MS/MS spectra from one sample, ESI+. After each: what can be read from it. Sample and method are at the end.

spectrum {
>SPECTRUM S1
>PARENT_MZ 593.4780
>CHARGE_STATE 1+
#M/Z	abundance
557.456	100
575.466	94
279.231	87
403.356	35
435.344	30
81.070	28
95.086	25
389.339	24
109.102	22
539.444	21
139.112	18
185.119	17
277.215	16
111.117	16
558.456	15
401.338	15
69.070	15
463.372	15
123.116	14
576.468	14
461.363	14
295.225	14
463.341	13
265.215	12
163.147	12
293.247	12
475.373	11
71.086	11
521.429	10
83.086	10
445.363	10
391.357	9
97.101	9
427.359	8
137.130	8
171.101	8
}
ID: Composition C36H65O6+; not identified further.
Fragment ions: 69.070 C5H9+; 71.086 C5H11+; 81.070 C6H9+; 83.086 C6H11+; 95.086 C7H11+; 97.101 C7H13+; 109.102 C8H13+; 111.117 C8H15+; 123.116 C9H15+; 139.112 C9H15O+; 163.147 C12H19+; 171.101 C9H15O3+; 265.215 C17H29O2+; 277.215 C18H29O2+; 279.231 C18H31O2+; 293.247 C19H33O2+; 295.225 C18H31O3+; 389.339 C26H45O2+; 391.357 C26H47O2+; 403.356 C27H47O2+; 435.344 C27H47O4+; 461.363 C29H49O4+; 463.341 C28H47O5+; 539.444 C36H59O3+; 557.456 C36H61O4+; 575.466 C36H63O5+

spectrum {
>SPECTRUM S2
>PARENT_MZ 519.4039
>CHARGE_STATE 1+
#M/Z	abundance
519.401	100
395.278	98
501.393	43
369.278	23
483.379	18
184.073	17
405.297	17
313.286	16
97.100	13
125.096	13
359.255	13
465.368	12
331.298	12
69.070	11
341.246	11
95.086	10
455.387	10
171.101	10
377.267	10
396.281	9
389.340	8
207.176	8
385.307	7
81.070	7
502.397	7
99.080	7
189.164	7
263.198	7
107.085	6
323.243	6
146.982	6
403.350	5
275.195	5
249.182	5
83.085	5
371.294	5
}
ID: Composition C32H55O5+; not identified further.
Fragment ions: 69.070 C5H9+; 81.070 C6H9+; 83.085 C6H11+; 95.086 C7H11+; 97.100 C7H13+; 99.080 C6H11O+; 107.085 C8H11+; 125.096 C8H13O+; 171.101 C9H15O3+; 184.073 C9H12O4+•; 189.164 C14H21+; 331.298 C23H39O+; 371.294 C25H39O2+; 377.267 C23H37O4+; 389.340 C26H45O2+; 395.278 C23H39O5+; 455.387 C31H51O2+; 501.393 C32H53O4+; 519.401 C32H55O5+ (precursor)
Ranked candidates: 0.05 C=CC=CC(C)C1OC(=O)CCCCC(C)C(O)CC(O)C=CC(C)C(O)C(C)CC(C)CCC(O)C1C as [M+H-H2O]+; 0.04 C=CC=CC(C)C1OC(=O)C=CC=CC(C)C(O)CC(O)CCC(C)CC(C)CC(C)CCC(O)C1C as [M+H]+ (in silico); 0.03 C=CC=CC(C)C1OC(=O)C=CC=CC(C)C(O)CC(O)CCC(C)C(O)C(C)CC(C)CCCC1C as [M+H]+ (in silico); 0.88 something else

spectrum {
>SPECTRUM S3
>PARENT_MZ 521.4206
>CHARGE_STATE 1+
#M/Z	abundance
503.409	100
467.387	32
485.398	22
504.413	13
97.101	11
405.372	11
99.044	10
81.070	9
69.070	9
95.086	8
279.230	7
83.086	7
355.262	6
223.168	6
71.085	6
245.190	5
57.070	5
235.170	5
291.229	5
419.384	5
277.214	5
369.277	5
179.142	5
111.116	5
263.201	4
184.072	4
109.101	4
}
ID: Ion formula probably C32H57O5+.
Fragment ions: 57.070 C4H9+; 69.070 C5H9+; 71.085 C5H11+; 81.070 C6H9+; 95.086 C7H11+; 97.101 C7H13+; 99.044 C5H7O2+; 109.101 C8H13+; 111.116 C8H15+; 179.142 C12H19O+; 245.190 C17H25O+; 263.201 C17H27O2+; 277.214 C18H29O2+; 405.372 C27H49O2+; 467.387 C32H51O2+; 485.398 C32H53O3+; 503.409 C32H55O4+

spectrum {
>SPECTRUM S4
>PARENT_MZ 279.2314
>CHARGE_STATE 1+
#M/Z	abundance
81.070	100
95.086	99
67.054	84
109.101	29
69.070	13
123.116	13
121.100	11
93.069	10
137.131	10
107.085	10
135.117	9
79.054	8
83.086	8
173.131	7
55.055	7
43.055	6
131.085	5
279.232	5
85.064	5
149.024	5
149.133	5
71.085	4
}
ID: Composition C18H31O2+; not identified further. Class: Fatty Acyls.
Fragment ions: 43.055 C3H7+; 55.055 C4H7+; 67.054 C5H7+; 69.070 C5H9+; 71.085 C5H11+; 79.054 C6H7+; 81.070 C6H9+; 83.086 C6H11+; 85.064 C5H9O+; 93.069 C7H9+; 95.086 C7H11+; 107.085 C8H11+; 109.101 C8H13+; 121.100 C9H13+; 123.116 C9H15+; 131.085 C10H11+; 135.117 C10H15+; 149.133 C11H17+; 279.232 C18H31O2+ (precursor)

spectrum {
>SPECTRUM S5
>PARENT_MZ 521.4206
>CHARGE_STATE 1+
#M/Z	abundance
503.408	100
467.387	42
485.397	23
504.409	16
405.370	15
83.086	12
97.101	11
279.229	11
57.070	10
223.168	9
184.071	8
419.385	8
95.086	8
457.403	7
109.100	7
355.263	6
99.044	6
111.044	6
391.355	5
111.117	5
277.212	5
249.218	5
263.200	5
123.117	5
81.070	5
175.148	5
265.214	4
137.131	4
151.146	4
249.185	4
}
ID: Ion formula probably C32H57O5+.
Fragment ions: 57.070 C4H9+; 81.070 C6H9+; 83.086 C6H11+; 95.086 C7H11+; 97.101 C7H13+; 99.044 C5H7O2+; 111.044 C6H7O2+; 111.117 C8H15+; 123.117 C9H15+; 175.148 C13H19+; 249.185 C16H25O2+; 263.200 C17H27O2+; 265.214 C17H29O2+; 391.355 C26H47O2+; 405.370 C27H49O2+; 457.403 C31H53O2+; 467.387 C32H51O2+; 485.397 C32H53O3+; 503.408 C32H55O4+

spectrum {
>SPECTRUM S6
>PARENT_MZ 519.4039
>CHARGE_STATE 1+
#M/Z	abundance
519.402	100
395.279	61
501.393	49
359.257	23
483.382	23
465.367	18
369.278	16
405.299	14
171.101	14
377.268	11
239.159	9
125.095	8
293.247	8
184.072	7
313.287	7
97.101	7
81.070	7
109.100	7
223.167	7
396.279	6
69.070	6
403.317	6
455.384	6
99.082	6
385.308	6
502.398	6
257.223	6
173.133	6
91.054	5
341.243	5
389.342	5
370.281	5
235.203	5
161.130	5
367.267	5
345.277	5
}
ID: Composition C32H55O5+; not identified further.
Fragment ions: 69.070 C5H9+; 81.070 C6H9+; 91.054 C7H7+; 97.101 C7H13+; 109.100 C8H13+; 125.095 C8H13O+; 171.101 C9H15O3+; 184.072 C9H12O4+•; 293.247 C19H33O2+; 345.277 C23H37O2+; 359.257 C23H35O3+; 377.268 C23H37O4+; 385.308 C26H41O2+; 389.342 C26H45O2+; 395.279 C23H39O5+; 405.299 C25H41O4+; 483.382 C32H51O3+; 501.393 C32H53O4+; 519.402 C32H55O5+ (precursor)

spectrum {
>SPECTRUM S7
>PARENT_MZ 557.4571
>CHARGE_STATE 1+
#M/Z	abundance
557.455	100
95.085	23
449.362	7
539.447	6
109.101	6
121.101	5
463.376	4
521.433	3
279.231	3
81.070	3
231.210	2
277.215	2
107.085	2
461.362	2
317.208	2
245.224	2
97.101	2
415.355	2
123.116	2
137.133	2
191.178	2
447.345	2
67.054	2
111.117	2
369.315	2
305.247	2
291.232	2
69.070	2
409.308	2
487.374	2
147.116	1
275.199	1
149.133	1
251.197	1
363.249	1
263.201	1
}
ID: Ion formula probably C36H61O4+.
Fragment ions: 67.054 C5H7+; 69.070 C5H9+; 81.070 C6H9+; 95.085 C7H11+; 97.101 C7H13+; 107.085 C8H11+; 109.101 C8H13+; 111.117 C8H15+; 121.101 C9H13+; 123.116 C9H15+; 137.133 C10H17+; 147.116 C11H15+; 149.133 C11H17+; 231.210 C17H27+; 263.201 C17H27O2+; 275.199 C18H27O2+; 277.215 C18H29O2+; 279.231 C18H31O2+; 291.232 C19H31O2+; 305.247 C20H33O2+; 369.315 C26H41O+; 415.355 C28H47O2+; 447.345 C28H47O4+; 449.362 C28H49O4+; 461.362 C29H49O4+; 463.376 C29H51O4+; 521.433 C36H57O2+; 539.447 C36H59O3+; 557.455 C36H61O4+ (precursor)

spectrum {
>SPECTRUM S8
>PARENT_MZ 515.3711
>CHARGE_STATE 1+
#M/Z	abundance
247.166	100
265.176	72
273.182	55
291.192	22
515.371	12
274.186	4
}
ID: Not annotated.

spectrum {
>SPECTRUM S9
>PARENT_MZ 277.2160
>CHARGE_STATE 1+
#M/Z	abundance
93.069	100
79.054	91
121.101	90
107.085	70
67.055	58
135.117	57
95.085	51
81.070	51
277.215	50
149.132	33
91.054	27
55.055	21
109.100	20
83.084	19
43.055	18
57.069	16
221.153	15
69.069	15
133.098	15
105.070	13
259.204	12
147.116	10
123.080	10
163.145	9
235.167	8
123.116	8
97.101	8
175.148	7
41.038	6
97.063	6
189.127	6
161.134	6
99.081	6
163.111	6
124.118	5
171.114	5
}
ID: Composition C18H29O2+; not identified further.
Fragment ions: 41.038 C3H5+; 43.055 C3H7+; 55.055 C4H7+; 57.069 C4H9+; 67.055 C5H7+; 69.069 C5H9+; 79.054 C6H7+; 81.070 C6H9+; 91.054 C7H7+; 93.069 C7H9+; 95.085 C7H11+; 97.101 C7H13+; 99.081 C6H11O+; 105.070 C8H9+; 107.085 C8H11+; 121.101 C9H13+; 123.080 C8H11O+; 123.116 C9H15+; 135.117 C10H15+; 147.116 C11H15+; 149.132 C11H17+; 163.111 C11H15O+; 175.148 C13H19+; 189.127 C13H17O+; 221.153 C14H21O2+; 259.204 C18H27O+; 277.215 C18H29O2+ (precursor)

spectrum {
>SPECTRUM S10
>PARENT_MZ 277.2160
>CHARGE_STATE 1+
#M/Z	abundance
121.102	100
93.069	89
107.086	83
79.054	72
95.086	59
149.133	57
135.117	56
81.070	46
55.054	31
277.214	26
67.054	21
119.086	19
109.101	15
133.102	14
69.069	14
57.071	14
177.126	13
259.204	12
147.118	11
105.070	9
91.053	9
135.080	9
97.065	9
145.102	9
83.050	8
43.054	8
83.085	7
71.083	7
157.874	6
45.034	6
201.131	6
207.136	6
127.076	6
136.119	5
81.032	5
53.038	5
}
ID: Composition C18H29O2+; not identified further. Class: Fatty Acyls.
Fragment ions: 43.054 C3H7+; 45.034 C2H5O+; 53.038 C4H5+; 55.054 C4H7+; 57.071 C4H9+; 67.054 C5H7+; 69.069 C5H9+; 79.054 C6H7+; 81.070 C6H9+; 83.050 C5H7O+; 83.085 C6H11+; 91.053 C7H7+; 93.069 C7H9+; 95.086 C7H11+; 97.065 C6H9O+; 105.070 C8H9+; 107.086 C8H11+; 109.101 C8H13+; 119.086 C9H11+; 121.102 C9H13+; 127.076 C7H11O2+; 135.080 C9H11O+; 135.117 C10H15+; 149.133 C11H17+; 177.126 C12H17O+; 259.204 C18H27O+; 277.214 C18H29O2+ (precursor)

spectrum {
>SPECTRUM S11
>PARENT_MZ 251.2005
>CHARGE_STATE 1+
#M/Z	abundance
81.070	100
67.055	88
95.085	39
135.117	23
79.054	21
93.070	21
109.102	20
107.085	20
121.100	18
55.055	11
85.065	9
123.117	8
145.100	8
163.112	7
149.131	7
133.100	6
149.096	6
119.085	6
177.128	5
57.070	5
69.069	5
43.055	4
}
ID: Composition C16H27O2+; not identified further. Class: Fatty Acyls.
Fragment ions: 43.055 C3H7+; 55.055 C4H7+; 57.070 C4H9+; 67.055 C5H7+; 69.069 C5H9+; 79.054 C6H7+; 81.070 C6H9+; 85.065 C5H9O+; 93.070 C7H9+; 95.085 C7H11+; 107.085 C8H11+; 109.102 C8H13+; 119.085 C9H11+; 121.100 C9H13+; 123.117 C9H15+; 133.100 C10H13+; 135.117 C10H15+; 149.096 C10H13O+; 163.112 C11H15O+

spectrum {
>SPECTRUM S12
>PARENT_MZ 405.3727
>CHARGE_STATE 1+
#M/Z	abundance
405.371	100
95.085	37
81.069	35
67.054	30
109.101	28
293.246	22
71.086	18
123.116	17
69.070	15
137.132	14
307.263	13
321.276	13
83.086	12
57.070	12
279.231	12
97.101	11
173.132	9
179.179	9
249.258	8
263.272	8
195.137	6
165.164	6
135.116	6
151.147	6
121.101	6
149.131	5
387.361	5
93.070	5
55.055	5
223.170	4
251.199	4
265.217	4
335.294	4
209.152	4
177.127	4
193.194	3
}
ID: Composition C27H49O2+; not identified further. Class: Fatty Acyls.
Fragment ions: 55.055 C4H7+; 57.070 C4H9+; 67.054 C5H7+; 69.070 C5H9+; 71.086 C5H11+; 81.069 C6H9+; 83.086 C6H11+; 93.070 C7H9+; 95.085 C7H11+; 97.101 C7H13+; 109.101 C8H13+; 121.101 C9H13+; 123.116 C9H15+; 135.116 C10H15+; 137.132 C10H17+; 151.147 C11H19+; 165.164 C12H21+; 173.132 C13H17+; 177.127 C12H17O+; 179.179 C13H23+; 193.194 C14H25+; 195.137 C12H19O2+; 209.152 C13H21O2+; 249.258 C18H33+; 263.272 C19H35+; 279.231 C18H31O2+; 293.246 C19H33O2+; 307.263 C20H35O2+; 335.294 C22H39O2+; 387.361 C27H47O+; 405.371 C27H49O2+ (precursor)

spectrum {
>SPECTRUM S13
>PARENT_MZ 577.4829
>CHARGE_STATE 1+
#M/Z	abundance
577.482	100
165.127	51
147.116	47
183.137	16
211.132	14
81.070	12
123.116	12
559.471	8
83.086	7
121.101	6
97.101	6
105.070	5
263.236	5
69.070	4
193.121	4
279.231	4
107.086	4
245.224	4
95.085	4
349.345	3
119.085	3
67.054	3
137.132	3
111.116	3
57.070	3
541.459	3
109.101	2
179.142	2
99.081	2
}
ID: Ion formula probably C36H65O5+.
Fragment ions: 57.070 C4H9+; 67.054 C5H7+; 69.070 C5H9+; 81.070 C6H9+; 83.086 C6H11+; 95.085 C7H11+; 97.101 C7H13+; 99.081 C6H11O+; 105.070 C8H9+; 107.086 C8H11+; 109.101 C8H13+; 111.116 C8H15+; 119.085 C9H11+; 121.101 C9H13+; 123.116 C9H15+; 137.132 C10H17+; 147.116 C11H15+; 165.127 C11H17O+; 179.142 C12H19O+; 183.137 C11H19O2+; 193.121 C12H17O2+; 211.132 C12H19O3+; 263.236 C18H31O+; 279.231 C18H31O2+; 349.345 C24H45O+; 541.459 C36H61O3+; 559.471 C36H63O4+; 577.482 C36H65O5+ (precursor)

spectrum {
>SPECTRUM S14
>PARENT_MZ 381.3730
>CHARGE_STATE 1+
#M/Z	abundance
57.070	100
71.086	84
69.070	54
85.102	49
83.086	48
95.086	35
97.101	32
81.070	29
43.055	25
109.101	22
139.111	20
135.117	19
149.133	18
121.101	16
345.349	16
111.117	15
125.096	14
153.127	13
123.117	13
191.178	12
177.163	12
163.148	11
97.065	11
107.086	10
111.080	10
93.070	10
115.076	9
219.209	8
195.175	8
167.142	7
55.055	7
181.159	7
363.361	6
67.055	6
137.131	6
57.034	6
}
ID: Ion C25H49O2+, likely [M+H]+ of C25H48O2; structure open.
Fragment ions: 43.055 C3H7+; 55.055 C4H7+; 57.034 C3H5O+; 57.070 C4H9+; 67.055 C5H7+; 69.070 C5H9+; 71.086 C5H11+; 81.070 C6H9+; 83.086 C6H11+; 85.102 C6H13+; 93.070 C7H9+; 95.086 C7H11+; 97.065 C6H9O+; 97.101 C7H13+; 107.086 C8H11+; 109.101 C8H13+; 111.080 C7H11O+; 111.117 C8H15+; 121.101 C9H13+; 123.117 C9H15+; 125.096 C8H13O+; 135.117 C10H15+; 139.111 C9H15O+; 149.133 C11H17+; 153.127 C10H17O+; 163.148 C12H19+; 167.142 C11H19O+; 177.163 C13H21+; 181.159 C12H21O+; 191.178 C14H23+; 195.175 C13H23O+; 363.361 C25H47O+

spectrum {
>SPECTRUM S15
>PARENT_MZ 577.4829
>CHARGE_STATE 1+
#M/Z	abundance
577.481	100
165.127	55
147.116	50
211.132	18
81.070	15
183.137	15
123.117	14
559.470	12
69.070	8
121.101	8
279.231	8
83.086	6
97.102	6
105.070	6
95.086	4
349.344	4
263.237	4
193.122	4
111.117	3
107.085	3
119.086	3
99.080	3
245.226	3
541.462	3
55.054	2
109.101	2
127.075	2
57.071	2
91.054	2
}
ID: Ion formula probably C36H65O5+.
Fragment ions: 55.054 C4H7+; 57.071 C4H9+; 69.070 C5H9+; 81.070 C6H9+; 83.086 C6H11+; 91.054 C7H7+; 95.086 C7H11+; 97.102 C7H13+; 99.080 C6H11O+; 105.070 C8H9+; 107.085 C8H11+; 109.101 C8H13+; 111.117 C8H15+; 119.086 C9H11+; 121.101 C9H13+; 123.117 C9H15+; 127.075 C7H11O2+; 147.116 C11H15+; 165.127 C11H17O+; 183.137 C11H19O2+; 193.122 C12H17O2+; 211.132 C12H19O3+; 245.226 C18H29+; 263.237 C18H31O+; 279.231 C18H31O2+; 349.344 C24H45O+; 541.462 C36H61O3+; 559.470 C36H63O4+; 577.481 C36H65O5+ (precursor)

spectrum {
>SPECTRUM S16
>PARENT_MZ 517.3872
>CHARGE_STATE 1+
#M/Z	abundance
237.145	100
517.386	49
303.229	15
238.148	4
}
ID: Unknown.

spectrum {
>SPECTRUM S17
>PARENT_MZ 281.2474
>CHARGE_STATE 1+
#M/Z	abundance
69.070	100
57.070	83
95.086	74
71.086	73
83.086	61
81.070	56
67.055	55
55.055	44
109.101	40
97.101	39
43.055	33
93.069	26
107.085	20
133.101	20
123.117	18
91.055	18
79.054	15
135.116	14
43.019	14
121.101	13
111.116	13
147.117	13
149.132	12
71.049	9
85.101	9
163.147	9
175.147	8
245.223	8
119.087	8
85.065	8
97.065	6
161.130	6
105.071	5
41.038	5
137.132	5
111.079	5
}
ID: Composition C18H33O2+; not identified further. Class: Fatty Acyls.
Fragment ions: 41.038 C3H5+; 43.055 C3H7+; 55.055 C4H7+; 57.070 C4H9+; 67.055 C5H7+; 69.070 C5H9+; 71.049 C4H7O+; 71.086 C5H11+; 79.054 C6H7+; 81.070 C6H9+; 83.086 C6H11+; 85.065 C5H9O+; 85.101 C6H13+; 91.055 C7H7+; 93.069 C7H9+; 95.086 C7H11+; 97.065 C6H9O+; 97.101 C7H13+; 107.085 C8H11+; 109.101 C8H13+; 111.116 C8H15+; 121.101 C9H13+; 123.117 C9H15+; 133.101 C10H13+; 135.116 C10H15+; 137.132 C10H17+; 147.117 C11H15+; 149.132 C11H17+; 163.147 C12H19+
Ranked candidates for C18H34O3 [M+H-H2O]+: 0.30 10-Oxooctadecanoic acid, CCCCCCCCC(=O)CCCCCCCCC(=O)O; 0.03 FA 18:1+1O, CCCCCCCCC1OC1CCCCCCCC(=O)O; 0.67 something else

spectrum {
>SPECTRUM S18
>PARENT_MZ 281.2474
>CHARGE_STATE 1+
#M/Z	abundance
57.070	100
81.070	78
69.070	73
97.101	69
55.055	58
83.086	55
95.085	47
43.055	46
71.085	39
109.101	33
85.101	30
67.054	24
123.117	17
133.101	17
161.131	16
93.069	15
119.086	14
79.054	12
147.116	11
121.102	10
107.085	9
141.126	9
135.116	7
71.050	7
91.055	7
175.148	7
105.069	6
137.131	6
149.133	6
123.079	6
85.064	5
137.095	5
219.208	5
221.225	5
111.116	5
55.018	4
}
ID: Composition C18H33O2+; not identified further. Class: Fatty Acyls.
Fragment ions: 43.055 C3H7+; 55.018 C3H3O+; 55.055 C4H7+; 57.070 C4H9+; 67.054 C5H7+; 69.070 C5H9+; 71.050 C4H7O+; 71.085 C5H11+; 79.054 C6H7+; 81.070 C6H9+; 83.086 C6H11+; 85.064 C5H9O+; 85.101 C6H13+; 91.055 C7H7+; 93.069 C7H9+; 95.085 C7H11+; 97.101 C7H13+; 107.085 C8H11+; 109.101 C8H13+; 111.116 C8H15+; 119.086 C9H11+; 123.117 C9H15+; 133.101 C10H13+; 135.116 C10H15+; 137.095 C9H13O+; 137.131 C10H17+; 147.116 C11H15+; 149.133 C11H17+

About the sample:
Organism or sample type: Homo sapiens
Mass spectrometer: 6545 Q-TOF LC/MS
Study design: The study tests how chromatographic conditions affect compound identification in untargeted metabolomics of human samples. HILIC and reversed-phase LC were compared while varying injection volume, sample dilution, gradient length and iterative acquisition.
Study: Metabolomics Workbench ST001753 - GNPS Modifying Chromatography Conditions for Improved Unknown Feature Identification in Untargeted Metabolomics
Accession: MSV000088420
